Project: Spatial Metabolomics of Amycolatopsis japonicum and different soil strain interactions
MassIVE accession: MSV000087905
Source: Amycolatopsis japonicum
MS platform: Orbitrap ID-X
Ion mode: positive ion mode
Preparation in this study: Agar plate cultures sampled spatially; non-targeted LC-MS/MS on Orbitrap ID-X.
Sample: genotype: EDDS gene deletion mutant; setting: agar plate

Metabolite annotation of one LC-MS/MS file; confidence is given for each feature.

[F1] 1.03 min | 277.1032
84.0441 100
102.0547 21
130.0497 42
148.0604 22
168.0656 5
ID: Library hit: .gamma.-Glutamyl-L-glutamic Acid; C10H16N2O7; [M+H]+; NC(CCC(=O)NC(CCC(=O)O)C(=O)O)C(=O)O.
Fragment ions: 168.0656: C8H10NO3+ (loss of C2H7NO4); 148.0604: C5H10NO4+ (piece *NC(CCC(=O)O)C(=O)O); 130.0497: C5H8NO3+ (piece *C(=O)CCC(N)C(=O)O); 102.0547: C4H8NO2+ (piece *CCC(N)C(=O)O); 84.0441: C4H6NO+ (loss of C6H11NO6)

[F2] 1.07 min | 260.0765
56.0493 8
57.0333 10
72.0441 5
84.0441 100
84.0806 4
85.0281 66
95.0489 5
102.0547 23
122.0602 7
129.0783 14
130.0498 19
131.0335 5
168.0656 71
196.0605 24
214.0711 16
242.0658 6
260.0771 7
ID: C10H14NO7+; most likely C10H13NO7 as [M+H]+. No structure assigned.
Fragment ions: 260.0771: precursor; 242.0658: C10H12NO6+ (loss of H2O); 214.0711: C9H12NO5+ (loss of CH2O2); 196.0605: C9H10NO4+ (loss of CH2O2 + H2O); 168.0656: C8H10NO3+ (loss of C2H4O4); 131.0335: C5H7O4+ (loss of C5H7NO3); 130.0498: C5H8NO3+ (loss of C5H6O4); 122.0602: C7H8NO+ (loss of C3H6O6); 102.0547: C4H8NO2+ (loss of C6H6O5); 95.0489: C6H7O+ (loss of C4H7NO6); 85.0281: C4H5O2+ (loss of C6H9NO5); 84.0806: C5H10N+ (loss of C5H4O7); 84.0441: C4H6NO+ (loss of C6H8O6); 72.0441: C3H6NO+ (loss of C7H8O6); 57.0333: C3H5O+; 56.0493: C3H6N+

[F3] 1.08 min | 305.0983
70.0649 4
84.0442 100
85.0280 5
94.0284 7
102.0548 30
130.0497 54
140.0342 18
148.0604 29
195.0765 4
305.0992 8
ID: C11H17N2O8+; most likely C11H16N2O8 as [M+H]+. No structure assigned. Likely class: Carboxylic acids and derivatives.
Ranked candidates for C11H16N2O8 [M+H]+: 5% NC(CCC(=O)O)C(=O)C(=O)NC(CCC(=O)O)C(=O)O; 5% O=C(O)CCC(N=CNC(CCC(=O)O)C(=O)O)C(=O)O (in silico); 90% not listed
Fragment ions: 305.0992: precursor; 195.0765: C9H11N2O3+ (loss of C2H6O5); 148.0604: C5H10NO4+ (loss of C6H7NO4); 140.0342: C6H6NO3+ (loss of C5H11NO5); 130.0497: C5H8NO3+ (loss of C6H9NO5); 102.0548: C4H8NO2+; 94.0284: C5H4NO+; 85.0280: C4H5O2+; 84.0442: C4H6NO+; 70.0649: C4H8N+

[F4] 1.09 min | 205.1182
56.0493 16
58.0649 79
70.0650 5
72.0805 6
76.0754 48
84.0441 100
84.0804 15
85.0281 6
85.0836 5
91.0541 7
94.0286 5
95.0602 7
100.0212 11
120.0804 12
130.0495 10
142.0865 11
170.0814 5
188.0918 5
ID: Composition C8H17N2O4+; not identified further. Likely class: Carboxylic acids and derivatives.
Fragment ions: 188.0918: C8H14NO4+ (loss of NH3); 170.0814: C8H12NO3+ (loss of H2O + NH3); 142.0865: C7H12NO2+ (loss of CH5NO2); 130.0495: C5H8NO3+ (loss of C3H9NO); 95.0602: C5H7N2+ (loss of C3H10O4); 94.0286: C5H4NO+ (loss of C3H13NO3); 91.0541: C7H7+ (loss of CH10N2O4); 85.0281: C4H5O2+ (loss of C4H12N2O2); 84.0804: C5H10N+ (loss of C3H7NO4); 84.0441: C4H6NO+ (loss of C4H11NO3); 76.0754: C3H10NO+ (loss of C5H7NO3); 72.0805: C4H10N+ (loss of C4H7NO4); 70.0650: C4H8N+ (loss of C4H9NO4); 58.0649: C3H8N+ (loss of C5H9NO4); 56.0493: C3H6N+ (loss of C5H11NO4)

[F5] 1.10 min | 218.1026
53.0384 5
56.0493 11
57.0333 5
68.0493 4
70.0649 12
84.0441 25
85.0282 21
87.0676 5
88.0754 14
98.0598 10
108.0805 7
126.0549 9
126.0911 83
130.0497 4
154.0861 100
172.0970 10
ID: C9H16NO5+; most likely C9H15NO5 as [M+H]+. No structure assigned.
Ranked candidates for C9H15NO5 [M+H]+: 18% CC(=O)C(C)NC(CCC(=O)O)C(=O)O (in silico); 82% not listed
Fragment ions: 172.0970: C8H14NO3+ (loss of CH2O2); 154.0861: C8H12NO2+ (loss of CH2O2 + H2O); 130.0497: C5H8NO3+ (loss of C4H8O2); 126.0911: C7H12NO+ (loss of C2H4O4); 126.0549: C6H8NO2+ (loss of C3H8O3); 108.0805: C7H10N+ (loss of C2H6O5); 98.0598: C5H8NO+ (loss of C4H8O4); 88.0754: C4H10NO+ (loss of C5H6O4); 85.0282: C4H5O2+ (loss of C5H11NO3); 84.0441: C4H6NO+ (loss of C5H10O4); 70.0649: C4H8N+ (loss of C5H8O5); 68.0493: C4H6N+ (loss of C5H10O5); 57.0333: C3H5O+ (loss of C6H11NO4); 56.0493: C3H6N+ (loss of C6H10O5); 53.0384: C4H5+ (loss of C5H11NO5)

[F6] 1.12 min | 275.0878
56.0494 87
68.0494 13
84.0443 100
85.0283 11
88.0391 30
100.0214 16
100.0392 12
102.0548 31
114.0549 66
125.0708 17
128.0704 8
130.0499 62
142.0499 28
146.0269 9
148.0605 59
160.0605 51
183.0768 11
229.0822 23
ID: C10H15N2O7+; most likely C10H14N2O7 as [M+H]+. No structure assigned. Likely class: Carboxylic acids and derivatives.
Fragment ions: 229.0822: C9H13N2O5+ (loss of CH2O2); 183.0768: C8H11N2O3+ (loss of C2H4O4); 160.0605: C6H10NO4+ (loss of C4H5NO3); 148.0605: C5H10NO4+ (loss of C5H5NO3); 142.0499: C6H8NO3+ (loss of C4H7NO4); 130.0499: C5H8NO3+ (loss of C5H7NO4); 128.0704: C6H10NO2+ (loss of C4H5NO5); 125.0708: C6H9N2O+ (loss of C4H6O6); 114.0549: C5H8NO2+ (loss of C5H7NO5); 102.0548: C4H8NO2+ (loss of C6H7NO5); 100.0392: C4H6NO2+ (loss of C6H9NO5); 88.0391: C3H6NO2+ (loss of C7H9NO5); 85.0283: C4H5O2+ (loss of C6H10N2O5); 84.0443: C4H6NO+ (loss of C6H9NO6); 68.0494: C4H6N+; 56.0494: C3H6N+

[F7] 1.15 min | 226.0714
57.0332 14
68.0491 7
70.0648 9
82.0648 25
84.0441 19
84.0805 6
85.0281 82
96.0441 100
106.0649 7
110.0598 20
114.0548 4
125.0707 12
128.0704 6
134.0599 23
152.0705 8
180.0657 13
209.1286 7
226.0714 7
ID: Composition C10H12NO5+; not identified further.
Fragment ions: 226.0714: precursor; 180.0657: C9H10NO3+ (loss of CH2O2); 152.0705: C8H10NO2+ (loss of C2H2O3); 134.0599: C8H8NO+ (loss of C2H4O4); 128.0704: C6H10NO2+ (loss of C4H2O3); 114.0548: C5H8NO2+ (loss of C5H4O3); 110.0598: C6H8NO+ (loss of C4H4O4); 106.0649: C7H8N+ (loss of C3H4O5); 96.0441: C5H6NO+ (loss of C5H6O4); 85.0281: C4H5O2+ (loss of C6H7NO3); 84.0441: C4H6NO+ (loss of C6H6O4); 82.0648: C5H8N+ (loss of C5H4O5); 70.0648: C4H8N+ (loss of C6H4O5); 68.0491: C4H6N+ (loss of C6H6O5); 57.0332: C3H5O+ (loss of C7H7NO4)

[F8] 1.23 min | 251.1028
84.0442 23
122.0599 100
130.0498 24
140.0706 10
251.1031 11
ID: Composition C12H15N2O4+; not identified further. Likely class: Carboxylic acids and derivatives.
Fragment ions: 251.1031: precursor; 140.0706: C7H10NO2+ (loss of C5H5NO2); 130.0498: C5H8NO3+ (loss of C7H7NO); 122.0599: C7H8NO+ (loss of C5H7NO3); 84.0442: C4H6NO+ (loss of C8H9NO3)

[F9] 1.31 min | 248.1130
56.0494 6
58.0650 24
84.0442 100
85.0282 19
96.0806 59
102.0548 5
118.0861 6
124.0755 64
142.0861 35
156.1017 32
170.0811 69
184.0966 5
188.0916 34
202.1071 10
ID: C10H18NO6+; most likely C10H17NO6 as [M+H]+. No structure assigned.
Ranked candidates for C10H17NO6 [M+H]+: 19% CCC(NC(CCC(=O)O)C(=O)O)C(=O)OC (in silico); 81% not listed
Fragment ions: 202.1071: C9H16NO4+ (loss of CH2O2); 188.0916: C8H14NO4+ (loss of C2H4O2); 184.0966: C9H14NO3+ (loss of CH2O2 + H2O); 170.0811: C8H12NO3+ (loss of C2H6O3); 156.1017: C8H14NO2+ (loss of C2H4O4); 142.0861: C7H12NO2+ (loss of C3H6O4); 124.0755: C7H10NO+ (loss of C3H8O5); 118.0861: C5H12NO2+ (loss of C5H6O4); 102.0548: C4H8NO2+ (loss of C6H10O4); 96.0806: C6H10N+ (loss of C4H8O6); 85.0282: C4H5O2+ (loss of C6H13NO4); 84.0442: C4H6NO+ (loss of C6H12O5); 58.0650: C3H8N+ (loss of C7H10O6); 56.0494: C3H6N+ (loss of C7H12O6)

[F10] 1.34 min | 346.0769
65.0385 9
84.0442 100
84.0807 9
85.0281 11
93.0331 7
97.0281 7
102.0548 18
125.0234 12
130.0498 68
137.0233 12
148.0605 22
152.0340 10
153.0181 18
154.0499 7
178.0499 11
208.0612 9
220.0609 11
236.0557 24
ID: Best ion formula, uncertain: C13H16NO10+. Likely class: Carboxylic acids and derivatives.
Fragment ions: 236.0557: C11H10NO5+ (loss of C2H6O5); 220.0609: C11H10NO4+ (loss of C2H6O6); 178.0499: C9H8NO3+ (loss of C4H8O7); 154.0499: C7H8NO3+ (loss of C6H8O7); 153.0181: C7H5O4+ (loss of C6H11NO6); 152.0340: C7H6NO3+ (loss of C6H10O7); 148.0605: C5H10NO4+ (loss of C8H6O6); 137.0233: C7H5O3+; 130.0498: C5H8NO3+; 125.0234: C6H5O3+; 102.0548: C4H8NO2+; 97.0281: C5H5O2+; 93.0331: C6H5O+; 85.0281: C4H5O2+; 84.0807: C5H10N+; 84.0442: C4H6NO+; 65.0385: C5H5+

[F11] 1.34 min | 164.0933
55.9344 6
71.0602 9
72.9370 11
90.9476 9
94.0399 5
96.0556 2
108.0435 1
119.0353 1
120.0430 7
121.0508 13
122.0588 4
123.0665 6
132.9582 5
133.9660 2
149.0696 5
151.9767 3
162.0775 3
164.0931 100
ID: Composition C7H10N5+; not identified further.
Fragment ions: 164.0931: precursor; 149.0696: C6H7N5+•; 123.0665: C5H7N4+ (loss of C2H3N); 122.0588: C5H6N4+•; 121.0508: C5H5N4+ (loss of C2H5N); 120.0430: C5H4N4+•; 119.0353: C5H3N4+ (loss of C2H7N); 108.0435: C4H4N4+•; 96.0556: C4H6N3+ (loss of C3H4N2); 94.0399: C4H4N3+ (loss of C3H6N2); 71.0602: C3H7N2+ (loss of C4H3N3)

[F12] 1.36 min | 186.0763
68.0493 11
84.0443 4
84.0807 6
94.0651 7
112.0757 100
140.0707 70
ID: C8H12NO4+; most likely C8H11NO4 as [M+H]+. No structure assigned.
Ranked candidates for C8H11NO4 [M+H]+: 9% CC(=O)CN1C(=O)CCC1C(=O)O (in silico); 5% 1-(2-oxopropanoyl)pyrrolidine-2-carboxylic acid, CC(=O)C(=O)N1CCCC1C(=O)O; 86% not listed
Fragment ions: 140.0707: C7H10NO2+ (loss of CH2O2); 112.0757: C6H10NO+ (loss of C2H2O3); 94.0651: C6H8N+ (loss of C2H4O4); 84.0807: C5H10N+ (loss of C3H2O4); 84.0443: C4H6NO+ (loss of C4H6O3); 68.0493: C4H6N+ (loss of C4H6O4)

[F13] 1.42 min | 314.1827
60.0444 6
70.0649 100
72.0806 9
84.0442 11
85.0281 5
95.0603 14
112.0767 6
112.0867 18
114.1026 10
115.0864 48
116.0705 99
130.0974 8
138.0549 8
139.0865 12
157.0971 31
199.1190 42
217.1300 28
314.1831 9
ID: C13H24N5O4+; most likely C13H23N5O4 as [M+H]+. No structure assigned.
Ranked candidates for C13H23N5O4 [M+H]+: 21% CC(=O)NC(CCCNC(=N)N)C(=O)N1CCCC1C(=O)O (in silico); 79% not listed
Fragment ions: 314.1831: precursor; 217.1300: C8H17N4O3+ (loss of C5H7NO); 199.1190: C8H15N4O2+ (loss of C5H9NO2); 157.0971: C7H13N2O2+ (loss of C6H11N3O2); 139.0865: C7H11N2O+ (loss of C6H13N3O3); 138.0549: C7H8NO2+ (loss of C6H16N4O2); 130.0974: C5H12N3O+ (loss of C8H12N2O3); 116.0705: C5H10NO2+ (loss of C8H14N4O2); 115.0864: C5H11N2O+ (loss of C8H13N3O3); 114.1026: C5H12N3+; 112.0867: C5H10N3+; 95.0603: C5H7N2+; 85.0281: C4H5O2+; 84.0442: C4H6NO+; 72.0806: C4H10N+; 70.0649: C4H8N+; 60.0444: C2H6NO+

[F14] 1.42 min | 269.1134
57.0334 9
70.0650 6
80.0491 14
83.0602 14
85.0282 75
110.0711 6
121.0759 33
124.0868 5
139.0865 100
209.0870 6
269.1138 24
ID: Composition C12H17N2O5+; not identified further.
Fragment ions: 269.1138: precursor; 139.0865: C7H11N2O+ (loss of C5H6O4); 121.0759: C7H9N2+ (loss of C5H8O5); 85.0282: C4H5O2+ (loss of C8H12N2O3); 83.0602: C4H7N2+ (loss of C8H10O5); 80.0491: C5H6N+ (loss of C7H11NO5); 70.0650: C4H8N+ (loss of C8H9NO5); 57.0334: C3H5O+

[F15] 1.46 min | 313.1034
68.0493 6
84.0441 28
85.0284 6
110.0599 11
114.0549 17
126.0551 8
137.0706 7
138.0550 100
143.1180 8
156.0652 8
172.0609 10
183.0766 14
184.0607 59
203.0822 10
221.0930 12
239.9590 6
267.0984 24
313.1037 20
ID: Composition C13H17N2O7+; not identified further. Likely class: Carboxylic acids and derivatives.
Fragment ions: 313.1037: precursor; 203.0822: C11H11N2O2+ (loss of C2H6O5); 184.0607: C8H10NO4+ (loss of C5H7NO3); 183.0766: C8H11N2O3+ (loss of C5H6O4); 172.0609: C7H10NO4+ (loss of C6H7NO3); 156.0652: C7H10NO3+ (loss of C6H7NO4); 138.0550: C7H8NO2+ (loss of C6H9NO5); 137.0706: C7H9N2O+ (loss of C6H8O6); 126.0551: C6H8NO2+ (loss of C7H9NO5); 114.0549: C5H8NO2+ (loss of C8H9NO5); 110.0599: C6H8NO+; 85.0284: C4H5O2+; 84.0441: C4H6NO+; 68.0493: C4H6N+

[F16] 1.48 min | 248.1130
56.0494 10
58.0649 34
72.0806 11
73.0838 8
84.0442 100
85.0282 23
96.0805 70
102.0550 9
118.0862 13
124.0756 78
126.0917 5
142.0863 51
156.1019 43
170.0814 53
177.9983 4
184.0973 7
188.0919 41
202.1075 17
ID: C10H18NO6+; most likely C10H17NO6 as [M+H]+. No structure assigned. Likely class: Carboxylic acids and derivatives.
Ranked candidates for C10H17NO6 [M+H]+: 19% CCC(NC(CCC(=O)O)C(=O)O)C(=O)OC (in silico); 81% not listed
Fragment ions: 202.1075: C9H16NO4+ (loss of CH2O2); 188.0919: C8H14NO4+ (loss of C2H4O2); 184.0973: C9H14NO3+ (loss of CH2O2 + H2O); 170.0814: C8H12NO3+ (loss of C2H6O3); 156.1019: C8H14NO2+ (loss of C2H4O4); 142.0863: C7H12NO2+ (loss of C3H6O4); 126.0917: C7H12NO+ (loss of C3H6O5); 124.0756: C7H10NO+ (loss of C3H8O5); 118.0862: C5H12NO2+ (loss of C5H6O4); 102.0550: C4H8NO2+ (loss of C6H10O4); 96.0805: C6H10N+ (loss of C4H8O6); 85.0282: C4H5O2+ (loss of C6H13NO4); 84.0442: C4H6NO+ (loss of C6H12O5); 72.0806: C4H10N+ (loss of C6H8O6); 58.0649: C3H8N+ (loss of C7H10O6); 56.0494: C3H6N+ (loss of C7H12O6)

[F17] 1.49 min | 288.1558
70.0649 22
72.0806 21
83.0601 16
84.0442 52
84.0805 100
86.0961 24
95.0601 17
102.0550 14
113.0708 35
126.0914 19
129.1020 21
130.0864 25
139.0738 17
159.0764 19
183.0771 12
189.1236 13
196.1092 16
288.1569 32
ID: C12H22N3O5+; most likely C12H21N3O5 as [M+H]+. No structure assigned.
Fragment ions: 288.1569: precursor; 196.1092: C11H16O3+•; 189.1236: C8H17N2O3+ (loss of C4H5NO2); 183.0771: C8H11N2O3+ (loss of C4H11NO2); 159.0764: C6H11N2O3+ (loss of C6H11NO2); 139.0738: C6H9N3O+•; 130.0864: C6H12NO2+ (loss of C6H10N2O3); 129.1020: C6H13N2O+ (loss of C6H9NO4); 126.0914: C7H12NO+ (loss of C5H10N2O4); 113.0708: C5H9N2O+ (loss of C7H13NO4); 102.0550: C4H8NO2+ (loss of C8H14N2O3); 95.0601: C5H7N2+ (loss of C7H15NO5); 86.0961: C5H12N+; 84.0805: C5H10N+; 84.0442: C4H6NO+; 83.0601: C4H7N2+; 72.0806: C4H10N+; 70.0649: C4H8N+

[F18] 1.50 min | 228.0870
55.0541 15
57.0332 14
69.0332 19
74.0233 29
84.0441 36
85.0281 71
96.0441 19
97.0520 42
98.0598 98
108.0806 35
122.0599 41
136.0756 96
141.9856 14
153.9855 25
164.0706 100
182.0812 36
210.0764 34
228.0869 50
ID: Composition C10H14NO5+; not identified further. Likely class: Carboxylic acids and derivatives.
Fragment ions: 228.0869: precursor; 210.0764: C10H12NO4+ (loss of H2O); 182.0812: C9H12NO3+ (loss of CH2O2); 164.0706: C9H10NO2+ (loss of CH2O2 + H2O); 136.0756: C8H10NO+ (loss of C2H4O4); 122.0599: C7H8NO+ (loss of C3H6O4); 108.0806: C7H10N+ (loss of C3H4O5); 98.0598: C5H8NO+ (loss of C5H6O4); 96.0441: C5H6NO+ (loss of C5H8O4); 85.0281: C4H5O2+ (loss of C6H9NO3); 84.0441: C4H6NO+ (loss of C6H8O4); 74.0233: C2H4NO2+ (loss of C8H10O3); 69.0332: C4H5O+ (loss of C6H9NO4); 57.0332: C3H5O+ (loss of C7H9NO4); 55.0541: C4H7+ (loss of C6H7NO5)

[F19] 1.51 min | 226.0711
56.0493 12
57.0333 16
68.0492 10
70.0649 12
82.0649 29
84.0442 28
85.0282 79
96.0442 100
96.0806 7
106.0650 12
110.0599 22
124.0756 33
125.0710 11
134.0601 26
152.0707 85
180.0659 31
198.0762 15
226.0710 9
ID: Composition C10H12NO5+; not identified further.
Fragment ions: 226.0710: precursor; 198.0762: C9H12NO4+ (loss of CO); 180.0659: C9H10NO3+ (loss of CH2O2); 152.0707: C8H10NO2+ (loss of C2H2O3); 134.0601: C8H8NO+ (loss of C2H4O4); 124.0756: C7H10NO+ (loss of C3H2O4); 110.0599: C6H8NO+ (loss of C4H4O4); 106.0650: C7H8N+ (loss of C3H4O5); 96.0806: C6H10N+ (loss of C4H2O5); 96.0442: C5H6NO+ (loss of C5H6O4); 85.0282: C4H5O2+ (loss of C6H7NO3); 84.0442: C4H6NO+ (loss of C6H6O4); 82.0649: C5H8N+ (loss of C5H4O5); 70.0649: C4H8N+ (loss of C6H4O5); 68.0492: C4H6N+ (loss of C6H6O5); 57.0333: C3H5O+ (loss of C7H7NO4); 56.0493: C3H6N+ (loss of C7H6O5)

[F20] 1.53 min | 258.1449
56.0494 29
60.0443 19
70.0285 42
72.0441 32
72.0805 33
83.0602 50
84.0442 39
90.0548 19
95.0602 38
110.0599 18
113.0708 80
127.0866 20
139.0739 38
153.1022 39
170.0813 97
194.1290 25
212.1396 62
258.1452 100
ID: Composition C11H20N3O4+; not identified further. Likely class: Carboxylic acids and derivatives.
Fragment ions: 258.1452: precursor; 212.1396: C10H18N3O2+ (loss of CH2O2); 194.1290: C10H16N3O+ (loss of CH2O2 + H2O); 170.0813: C8H12NO3+ (loss of C3H8N2O); 153.1022: C8H13N2O+ (loss of C3H7NO3); 139.0739: C6H9N3O+•; 127.0866: C6H11N2O+ (loss of C5H9NO3); 113.0708: C5H9N2O+ (loss of C6H11NO3); 110.0599: C6H8NO+ (loss of C5H12N2O3); 95.0602: C5H7N2+ (loss of C6H13NO4); 90.0548: C3H8NO2+ (loss of C8H12N2O2); 84.0442: C4H6NO+ (loss of C7H14N2O3); 83.0602: C4H7N2+ (loss of C7H13NO4); 72.0805: C4H10N+ (loss of C7H10N2O4); 72.0441: C3H6NO+ (loss of C8H14N2O3); 70.0285: C3H4NO+ (loss of C8H16N2O3); 60.0443: C2H6NO+ (loss of C9H14N2O3); 56.0494: C3H6N+

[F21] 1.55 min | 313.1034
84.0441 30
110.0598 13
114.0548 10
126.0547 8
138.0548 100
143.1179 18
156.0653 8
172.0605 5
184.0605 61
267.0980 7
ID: Composition C13H17N2O7+; not identified further.
Fragment ions: 267.0980: C12H15N2O5+ (loss of CH2O2); 184.0605: C8H10NO4+ (loss of C5H7NO3); 172.0605: C7H10NO4+ (loss of C6H7NO3); 156.0653: C7H10NO3+ (loss of C6H7NO4); 138.0548: C7H8NO2+ (loss of C6H9NO5); 126.0547: C6H8NO2+ (loss of C7H9NO5); 114.0548: C5H8NO2+ (loss of C8H9NO5); 110.0598: C6H8NO+; 84.0441: C4H6NO+

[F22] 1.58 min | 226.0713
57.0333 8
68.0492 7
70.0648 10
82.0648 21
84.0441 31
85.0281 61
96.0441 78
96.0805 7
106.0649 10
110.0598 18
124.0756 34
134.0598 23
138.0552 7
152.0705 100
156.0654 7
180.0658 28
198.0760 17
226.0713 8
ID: Composition C10H12NO5+; not identified further.
Fragment ions: 226.0713: precursor; 198.0760: C9H12NO4+ (loss of CO); 180.0658: C9H10NO3+ (loss of CH2O2); 156.0654: C7H10NO3+ (loss of C3H2O2); 152.0705: C8H10NO2+ (loss of C2H2O3); 138.0552: C7H8NO2+ (loss of C3H4O3); 134.0598: C8H8NO+ (loss of C2H4O4); 124.0756: C7H10NO+ (loss of C3H2O4); 110.0598: C6H8NO+ (loss of C4H4O4); 106.0649: C7H8N+ (loss of C3H4O5); 96.0805: C6H10N+ (loss of C4H2O5); 96.0441: C5H6NO+ (loss of C5H6O4); 85.0281: C4H5O2+ (loss of C6H7NO3); 84.0441: C4H6NO+ (loss of C6H6O4); 82.0648: C5H8N+ (loss of C5H4O5); 70.0648: C4H8N+ (loss of C6H4O5); 68.0492: C4H6N+ (loss of C6H6O5); 57.0333: C3H5O+ (loss of C7H7NO4)

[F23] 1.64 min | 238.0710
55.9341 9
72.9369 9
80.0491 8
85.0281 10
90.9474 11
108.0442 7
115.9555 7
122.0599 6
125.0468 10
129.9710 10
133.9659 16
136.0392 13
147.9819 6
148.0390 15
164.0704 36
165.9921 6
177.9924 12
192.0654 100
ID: C11H12NO5+; most likely C11H11NO5 as [M+H]+. No structure assigned. Likely class: Carboxylic acids and derivatives.
Fragment ions: 192.0654: C10H10NO3+ (loss of CH2O2); 164.0704: C9H10NO2+ (loss of C2H2O3); 148.0390: C8H6NO2+ (loss of C3H6O3); 136.0392: C7H6NO2+ (loss of C4H6O3); 125.0468: C6H7NO2+•; 122.0599: C7H8NO+ (loss of C4H4O4); 108.0442: C6H6NO+ (loss of C5H6O4); 85.0281: C4H5O2+ (loss of C7H7NO3); 80.0491: C5H6N+ (loss of C6H6O5)

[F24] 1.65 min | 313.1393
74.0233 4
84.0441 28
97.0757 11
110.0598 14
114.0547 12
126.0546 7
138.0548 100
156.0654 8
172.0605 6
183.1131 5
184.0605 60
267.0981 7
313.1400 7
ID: Composition C14H21N2O6+; not identified further.
Fragment ions: 313.1400: precursor; 267.0981: C12H15N2O5+ (loss of C2H6O); 184.0605: C8H10NO4+ (loss of C6H11NO2); 183.1131: C9H15N2O2+ (loss of C5H6O4); 172.0605: C7H10NO4+ (loss of C7H11NO2); 156.0654: C7H10NO3+ (loss of C7H11NO3); 138.0548: C7H8NO2+ (loss of C7H13NO4); 126.0546: C6H8NO2+ (loss of C8H13NO4); 114.0547: C5H8NO2+ (loss of C9H13NO4); 110.0598: C6H8NO+; 97.0757: C5H9N2+; 84.0441: C4H6NO+; 74.0233: C2H4NO2+

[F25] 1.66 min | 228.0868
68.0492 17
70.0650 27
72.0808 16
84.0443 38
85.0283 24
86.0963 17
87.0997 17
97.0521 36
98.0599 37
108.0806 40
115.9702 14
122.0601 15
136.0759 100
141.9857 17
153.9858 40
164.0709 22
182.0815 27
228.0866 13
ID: Composition C10H14NO5+; not identified further. Likely class: Carboxylic acids and derivatives.
Fragment ions: 228.0866: precursor; 182.0815: C9H12NO3+ (loss of CH2O2); 164.0709: C9H10NO2+ (loss of CH2O2 + H2O); 136.0759: C8H10NO+ (loss of C2H4O4); 122.0601: C7H8NO+ (loss of C3H6O4); 108.0806: C7H10N+ (loss of C3H4O5); 98.0599: C5H8NO+ (loss of C5H6O4); 85.0283: C4H5O2+ (loss of C6H9NO3); 84.0443: C4H6NO+ (loss of C6H8O4); 72.0808: C4H10N+ (loss of C6H4O5); 70.0650: C4H8N+ (loss of C6H6O5); 68.0492: C4H6N+ (loss of C6H8O5)

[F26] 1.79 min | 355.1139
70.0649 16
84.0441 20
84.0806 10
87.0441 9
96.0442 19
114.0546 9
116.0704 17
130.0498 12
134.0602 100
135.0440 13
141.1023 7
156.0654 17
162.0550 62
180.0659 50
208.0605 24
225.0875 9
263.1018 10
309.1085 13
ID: Best ion formula, uncertain: C15H19N2O8+.
Fragment ions: 309.1085: C14H17N2O6+ (loss of CH2O2); 263.1018: C13H15N2O4+ (loss of C2H4O4); 225.0875: C10H13N2O4+ (loss of C5H6O4); 208.0605: C10H10NO4+ (loss of C5H9NO4); 180.0659: C9H10NO3+ (loss of C6H9NO5); 162.0550: C9H8NO2+ (loss of C6H11NO6); 156.0654: C7H10NO3+ (loss of C8H9NO5); 141.1023: C7H13N2O+; 135.0440: C8H7O2+; 134.0602: C8H8NO+; 130.0498: C5H8NO3+; 116.0704: C5H10NO2+; 114.0546: C5H8NO2+; 96.0442: C5H6NO+; 87.0441: C4H7O2+; 84.0806: C5H10N+; 84.0441: C4H6NO+; 70.0649: C4H8N+

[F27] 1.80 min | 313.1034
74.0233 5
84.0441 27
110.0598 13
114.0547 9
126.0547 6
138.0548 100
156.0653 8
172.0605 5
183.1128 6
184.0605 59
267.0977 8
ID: Composition C13H17N2O7+; not identified further.
Fragment ions: 267.0977: C12H15N2O5+ (loss of CH2O2); 184.0605: C8H10NO4+ (loss of C5H7NO3); 183.1128: C9H15N2O2+ (loss of C4H2O5); 172.0605: C7H10NO4+ (loss of C6H7NO3); 156.0653: C7H10NO3+ (loss of C6H7NO4); 138.0548: C7H8NO2+ (loss of C6H9NO5); 126.0547: C6H8NO2+ (loss of C7H9NO5); 114.0547: C5H8NO2+ (loss of C8H9NO5); 110.0598: C6H8NO+; 84.0441: C4H6NO+; 74.0233: C2H4NO2+

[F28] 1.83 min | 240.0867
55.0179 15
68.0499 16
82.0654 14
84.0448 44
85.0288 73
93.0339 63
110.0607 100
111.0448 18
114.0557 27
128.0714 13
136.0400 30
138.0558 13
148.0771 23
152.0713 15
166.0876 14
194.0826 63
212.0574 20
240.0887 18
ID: Composition C11H14NO5+; not identified further.
Fragment ions: 240.0887: precursor; 152.0713: C8H10NO2+ (loss of C3H4O3); 136.0400: C7H6NO2+ (loss of C4H8O3); 128.0714: C6H10NO2+ (loss of C5H4O3); 114.0557: C5H8NO2+ (loss of C6H6O3); 111.0448: C6H7O2+ (loss of C5H7NO3); 110.0607: C6H8NO+ (loss of C5H6O4); 93.0339: C6H5O+ (loss of C5H9NO4); 85.0288: C4H5O2+ (loss of C7H9NO3); 84.0448: C4H6NO+ (loss of C7H8O4); 82.0654: C5H8N+ (loss of C6H6O5); 68.0499: C4H6N+ (loss of C7H8O5); 55.0179: C3H3O+ (loss of C8H11NO4)

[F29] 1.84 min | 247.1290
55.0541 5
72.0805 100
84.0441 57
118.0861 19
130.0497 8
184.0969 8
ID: Composition C10H19N2O5+; not identified further. Likely class: Carboxylic acids and derivatives.
Fragment ions: 184.0969: C9H14NO3+ (loss of CH5NO2); 130.0497: C5H8NO3+ (loss of C5H11NO2); 118.0861: C5H12NO2+ (loss of C5H7NO3); 84.0441: C4H6NO+ (loss of C6H13NO4); 72.0805: C4H10N+ (loss of C6H9NO5); 55.0541: C4H7+ (loss of C6H12N2O5)
